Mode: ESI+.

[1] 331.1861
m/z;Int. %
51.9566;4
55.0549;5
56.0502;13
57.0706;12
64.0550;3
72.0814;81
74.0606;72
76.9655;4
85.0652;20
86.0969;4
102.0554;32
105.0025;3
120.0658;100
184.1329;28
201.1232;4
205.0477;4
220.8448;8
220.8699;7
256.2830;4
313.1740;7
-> C15H27N2O6+; most likely C15H26N2O6 as [M+H]+. No structure assigned. Likely class: Carboxylic acids and derivatives. Observed at 202 s.
Peak formulas, by exact mass: 201.1232 C9H17N2O3+; 184.1329 C10H18NO2+; 120.0658 C4H10NO3+; 102.0554 C4H8NO2+; 86.0969 C5H12N+; 85.0652 C5H9O+; 74.0606 C3H8NO+; 72.0814 C4H10N+; 57.0706 C4H9+; 56.0502 C3H6N+; 55.0549 C4H7+

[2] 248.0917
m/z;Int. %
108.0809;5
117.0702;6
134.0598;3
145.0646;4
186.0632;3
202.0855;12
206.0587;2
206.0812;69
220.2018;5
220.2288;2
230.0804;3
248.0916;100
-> C13H14NO4+; most likely C13H13NO4 as [M+H]+. No structure assigned. Observed at 200 s.
Peak formulas, by exact mass: 248.0916 C13H14NO4+ precursor; 206.0812 C11H12NO3+ (loss of C2H2O); 145.0646 C10H9O+; 134.0598 C8H8NO+; 117.0702 C9H9+; 108.0809 C7H10N+

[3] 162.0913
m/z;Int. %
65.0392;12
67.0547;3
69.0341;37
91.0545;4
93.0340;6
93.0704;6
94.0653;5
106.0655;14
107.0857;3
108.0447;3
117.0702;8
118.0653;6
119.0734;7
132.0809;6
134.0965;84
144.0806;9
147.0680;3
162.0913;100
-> Ion formula C10H12NO+; adduct and structure open. Observed at 199 s.
Peak formulas, by exact mass: 162.0913 C10H12NO+ precursor; 144.0806 C10H10N+ (loss of H2O); 134.0965 C9H12N+ (loss of CO); 132.0809 C9H10N+ (loss of CH2O); 118.0653 C8H8N+ (loss of C2H4O); 117.0702 C9H9+ (loss of CH3NO); 106.0655 C7H8N+ (loss of C3H4O); 94.0653 C6H8N+ (loss of C4H4O); 93.0704 C7H9+ (loss of C3H3NO); 93.0340 C6H5O+ (loss of C4H7N); 91.0545 C7H7+ (loss of C3H5NO); 69.0341 C4H5O+ (loss of C6H7N); 65.0392 C5H5+ (loss of C5H7NO)
Ranked candidates for C10H11NO [M+H]+: 2-methyl-N-phenylprop-2-enamide, C=C(C)C(=O)Nc1ccccc1 10%; other 90%

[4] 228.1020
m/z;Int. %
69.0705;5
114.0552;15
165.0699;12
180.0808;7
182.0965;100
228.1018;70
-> Ion formula C14H14NO2+; adduct and structure open. Observed at 196 s.
Peak formulas, by exact mass: 228.1018 C14H14NO2+ precursor; 182.0965 C13H12N+ (loss of CH2O2); 180.0808 C13H10N+ (loss of CH4O2); 165.0699 C13H9+ (loss of CH5NO2); 114.0552 C5H8NO2+; 69.0705 C5H9+

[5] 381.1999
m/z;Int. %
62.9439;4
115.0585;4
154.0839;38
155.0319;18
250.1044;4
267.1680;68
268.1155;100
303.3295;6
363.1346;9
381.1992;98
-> C17H30N2NaO6+; most likely C17H30N2O6 as [M+Na]+. No structure assigned. Likely class: Carboxylic acids and derivatives. Observed at 197 s.
Peak formulas, by exact mass: 381.1992 C17H30N2NaO6+ precursor; 268.1155 C11H19NNaO5+; 267.1680 C12H24N2NaO3+; 155.0319 C5H8NaO4+; 154.0839 C6H13NNaO2+
Ranked candidates for C17H30N2O6 [M+Na]+: CC(C)CC(NC(=O)C(CC(C)C)NC(=O)CCCC(=O)O)C(=O)O (in silico) 14%; CCC(C)C(NC(=O)C(CC(C)C)NC(=O)CCCC(=O)O)C(=O)O (in silico) 3%; other 83%

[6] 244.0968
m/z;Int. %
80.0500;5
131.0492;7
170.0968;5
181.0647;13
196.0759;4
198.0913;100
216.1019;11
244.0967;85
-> C14H14NO3+; most likely C14H13NO3 as [M+H]+. No structure assigned. Observed at 199 s.
Peak formulas, by exact mass: 244.0967 C14H14NO3+ precursor; 216.1019 C13H14NO2+ (loss of CO); 198.0913 C13H12NO+ (loss of CH2O2); 181.0647 C13H9O+ (loss of CH5NO2); 170.0968 C12H12N+ (loss of C2H2O3); 131.0492 C9H7O+; 80.0500 C5H6N+

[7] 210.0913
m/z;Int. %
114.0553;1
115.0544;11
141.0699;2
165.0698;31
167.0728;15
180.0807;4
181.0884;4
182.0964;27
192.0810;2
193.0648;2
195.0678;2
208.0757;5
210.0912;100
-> Ion formula C14H12NO+; adduct and structure open. Observed at 199 s.
Peak formulas, by exact mass: 210.0912 C14H12NO+ precursor; 193.0648 C14H9O+ (loss of NH3); 192.0810 C14H10N+ (loss of H2O); 182.0964 C13H12N+ (loss of CO); 181.0884 C13H11N+•; 180.0807 C13H10N+ (loss of CH2O); 167.0728 C12H9N+•; 165.0698 C13H9+ (loss of CH3NO); 141.0699 C11H9+ (loss of C3H3NO); 115.0544 C9H7+ (loss of C5H5NO)

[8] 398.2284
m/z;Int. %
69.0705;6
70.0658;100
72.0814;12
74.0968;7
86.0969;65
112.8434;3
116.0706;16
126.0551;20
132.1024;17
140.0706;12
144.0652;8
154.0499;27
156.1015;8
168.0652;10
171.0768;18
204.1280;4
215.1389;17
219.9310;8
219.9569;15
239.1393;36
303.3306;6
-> C19H32N3O6+; most likely C19H31N3O6 as [M+H]+. No structure assigned. Likely class: Carboxylic acids and derivatives. Observed at 202 s.
Peak formulas, by exact mass: 239.1393 C12H19N2O3+; 215.1389 C10H19N2O3+; 171.0768 C7H11N2O3+; 168.0652 C8H10NO3+; 156.1015 C8H14NO2+; 154.0499 C7H8NO3+; 144.0652 C6H10NO3+; 140.0706 C7H10NO2+; 132.1024 C6H14NO2+; 126.0551 C6H8NO2+; 116.0706 C5H10NO2+; 86.0969 C5H12N+; 74.0968 C4H12N+; 72.0814 C4H10N+; 70.0658 C4H8N+; 69.0705 C5H9+
Ranked candidates for C19H31N3O6 [M+H]+: CCC(C)C(NC(=O)C1OC1C(=O)NCC(C)C)C(=O)N1CCCC1C(=O)O 9%; CCCNC(=O)C1OC1C(=O)NC(C(=O)N1CCCC1C(=O)OC)C(C)CC 3%; other 88%

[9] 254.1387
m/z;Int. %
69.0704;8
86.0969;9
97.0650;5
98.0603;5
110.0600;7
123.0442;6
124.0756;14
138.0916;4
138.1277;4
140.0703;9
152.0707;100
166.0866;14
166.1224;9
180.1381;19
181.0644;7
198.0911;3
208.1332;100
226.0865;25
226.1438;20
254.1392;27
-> Ion formula C13H20NO4+; adduct and structure open. Likely class: Carboxylic acids and derivatives. Observed at 195 s.
Peak formulas, by exact mass: 254.1392 C13H20NO4+ precursor; 226.1438 C12H20NO3+ (loss of CO); 208.1332 C12H18NO2+ (loss of CH2O2); 180.1381 C11H18NO+ (loss of C2H2O3); 166.1224 C10H16NO+ (loss of C3H4O3); 166.0866 C9H12NO2+ (loss of C4H8O2); 152.0707 C8H10NO2+; 140.0703 C7H10NO2+; 138.1277 C9H16N+; 124.0756 C7H10NO+; 123.0442 C7H7O2+; 110.0600 C6H8NO+; 98.0603 C5H8NO+; 97.0650 C6H9O+; 86.0969 C5H12N+; 69.0704 C5H9+

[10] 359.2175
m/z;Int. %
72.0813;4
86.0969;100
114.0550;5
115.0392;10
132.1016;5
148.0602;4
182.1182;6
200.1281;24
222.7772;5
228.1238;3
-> C17H31N2O6+; most likely C17H30N2O6 as [M+H]+. No structure assigned. Likely class: Carboxylic acids and derivatives. Observed at 203 s.
Peak formulas, by exact mass: 200.1281 C10H18NO3+; 182.1182 C10H16NO2+; 148.0602 C5H10NO4+; 132.1016 C6H14NO2+; 115.0392 C5H7O3+; 114.0550 C5H8NO2+; 86.0969 C5H12N+; 72.0813 C4H10N+
Ranked candidates for C17H30N2O6 [M+H]+: CCC(C)C(NC(=O)C(NC(=O)CCCC(=O)O)C(C)CC)C(=O)O (in silico) 12%; other 88%

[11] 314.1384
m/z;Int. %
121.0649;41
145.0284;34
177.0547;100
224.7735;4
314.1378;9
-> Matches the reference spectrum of feruloyltyramine. Formula C18H19NO4, ion [M+H]+, structure COc1cc(C=CC(=O)NCCc2ccc(O)cc2)ccc1O. (Benzenoids / Phenols). Observed at 201 s.
Peak formulas, by exact mass: 314.1378 C18H20NO4+ precursor; 177.0547 C10H9O3+ feruloyl acylium; 145.0284 C9H5O2+; 121.0649 C8H9O+ from *CCc1ccc(O)cc1

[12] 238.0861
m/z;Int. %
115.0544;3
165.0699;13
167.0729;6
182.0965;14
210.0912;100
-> Ion formula C15H12NO2+; adduct and structure open. Observed at 198 s.
Peak formulas, by exact mass: 210.0912 C14H12NO+ (loss of CO); 182.0965 C13H12N+ (loss of C2O2); 165.0699 C13H9+ (loss of C2H3NO2)

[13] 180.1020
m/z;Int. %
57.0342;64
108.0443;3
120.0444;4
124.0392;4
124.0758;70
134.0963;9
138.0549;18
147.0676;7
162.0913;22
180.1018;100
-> C10H14NO2+; most likely C10H13NO2 as [M+H]+. No structure assigned. Observed at 204 s.
Peak formulas, by exact mass: 180.1018 C10H14NO2+ precursor; 162.0913 C10H12NO+ (loss of H2O); 138.0549 C7H8NO2+ (loss of C3H6); 134.0963 C9H12N+ (loss of CH2O2); 124.0758 C7H10NO+ (loss of C3H4O); 124.0392 C6H6NO2+ (loss of C4H8); 120.0444 C7H6NO+ (loss of C3H8O); 108.0443 C6H6NO+ (loss of C4H8O); 57.0342 C3H5O+

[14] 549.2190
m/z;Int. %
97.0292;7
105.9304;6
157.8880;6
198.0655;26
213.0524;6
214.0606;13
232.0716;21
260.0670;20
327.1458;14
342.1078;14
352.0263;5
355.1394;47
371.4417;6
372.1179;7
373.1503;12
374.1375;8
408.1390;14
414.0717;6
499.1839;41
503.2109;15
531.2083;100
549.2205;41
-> Not annotated. Observed at 199 s.

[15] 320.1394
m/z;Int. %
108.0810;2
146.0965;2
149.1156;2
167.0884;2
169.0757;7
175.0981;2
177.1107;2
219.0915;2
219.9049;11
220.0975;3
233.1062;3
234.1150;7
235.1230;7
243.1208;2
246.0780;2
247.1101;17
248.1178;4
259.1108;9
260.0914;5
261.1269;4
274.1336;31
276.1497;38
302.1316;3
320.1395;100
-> Ion formula C19H18N3O2+; adduct and structure open. Observed at 197 s.
Peak formulas, by exact mass: 320.1395 C19H18N3O2+ precursor; 276.1497 C18H18N3+ (loss of CO2); 274.1336 C18H16N3+ (loss of CH2O2); 259.1108 C17H13N3+•; 248.1178 C16H14N3+ (loss of C3H4O2); 247.1101 C16H13N3+•; 235.1230 C16H15N2+ (loss of C3H3NO2); 234.1150 C16H14N2+•; 219.0915 C15H11N2+; 169.0757 C11H9N2+; 146.0965 C10H12N+; 108.0810 C7H10N+

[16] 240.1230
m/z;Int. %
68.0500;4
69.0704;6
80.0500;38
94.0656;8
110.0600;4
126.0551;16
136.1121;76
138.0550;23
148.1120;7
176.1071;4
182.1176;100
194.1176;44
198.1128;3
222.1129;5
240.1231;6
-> C12H18NO4+; most likely C12H17NO4 as [M+H]+. No structure assigned. Likely class: Carboxylic acids and derivatives. Observed at 204 s.
Peak formulas, by exact mass: 240.1231 C12H18NO4+ precursor; 222.1129 C12H16NO3+ (loss of H2O); 194.1176 C11H16NO2+ (loss of CH2O2); 182.1176 C10H16NO2+ (loss of C2H2O2); 176.1071 C11H14NO+ (loss of CH2O2 + H2O); 148.1120 C10H14N+ (loss of C2H4O4); 138.0550 C7H8NO2+; 136.1121 C9H14N+; 126.0551 C6H8NO2+; 94.0656 C6H8N+; 80.0500 C5H6N+; 69.0704 C5H9+
Ranked candidates for C12H17NO4 [M+H]+: 2-[2-(2-hydroxyacetyl)pyrrol-1-yl]-3-methylpentanoic acid, CCC(C)C(C(=O)O)n1cccc1C(=O)CO 12%; other 88%

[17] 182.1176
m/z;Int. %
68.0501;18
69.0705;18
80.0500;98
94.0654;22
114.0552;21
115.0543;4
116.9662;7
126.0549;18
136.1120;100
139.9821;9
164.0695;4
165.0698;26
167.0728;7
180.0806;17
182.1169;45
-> Ion formula C10H16NO2+; adduct and structure open. Likely class: Carboxylic acids and derivatives. Observed at 202 s.
Peak formulas, by exact mass: 182.1169 C10H16NO2+ precursor; 136.1120 C9H14N+ (loss of CH2O2); 126.0549 C6H8NO2+ (loss of C4H8); 115.0543 C9H7+ (loss of CH9NO2); 114.0552 C5H8NO2+ (loss of C5H8); 94.0654 C6H8N+ (loss of C4H8O2); 80.0500 C5H6N+; 69.0705 C5H9+; 68.0501 C4H6N+

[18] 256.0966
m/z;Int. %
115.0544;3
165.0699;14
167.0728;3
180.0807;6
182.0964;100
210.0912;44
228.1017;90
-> C15H14NO3+; most likely C15H13NO3 as [M+H]+. No structure assigned. Observed at 199 s.
Peak formulas, by exact mass: 228.1017 C14H14NO2+ (loss of CO); 210.0912 C14H12NO+ (loss of CH2O2); 182.0964 C13H12N+ (loss of C2H2O3); 180.0807 C13H10N+ (loss of C2H4O3); 165.0699 C13H9+ (loss of C2H5NO3)
Ranked candidates for C15H13NO3 [M+H]+: O=Cc1ccc2n1C(Cc1ccccc1)C(=O)OC2 31%; other 69%

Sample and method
Organisms in the study include: Botrytis cinerea, Bacillus subtilis
Acquired on: Q Exactive HF
Study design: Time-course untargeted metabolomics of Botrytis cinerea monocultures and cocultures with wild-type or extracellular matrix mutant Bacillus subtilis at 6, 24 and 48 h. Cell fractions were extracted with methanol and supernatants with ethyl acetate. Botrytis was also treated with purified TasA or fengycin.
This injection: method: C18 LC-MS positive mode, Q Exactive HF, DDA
Title: Botrytis-Bacillus - Interaction
Repository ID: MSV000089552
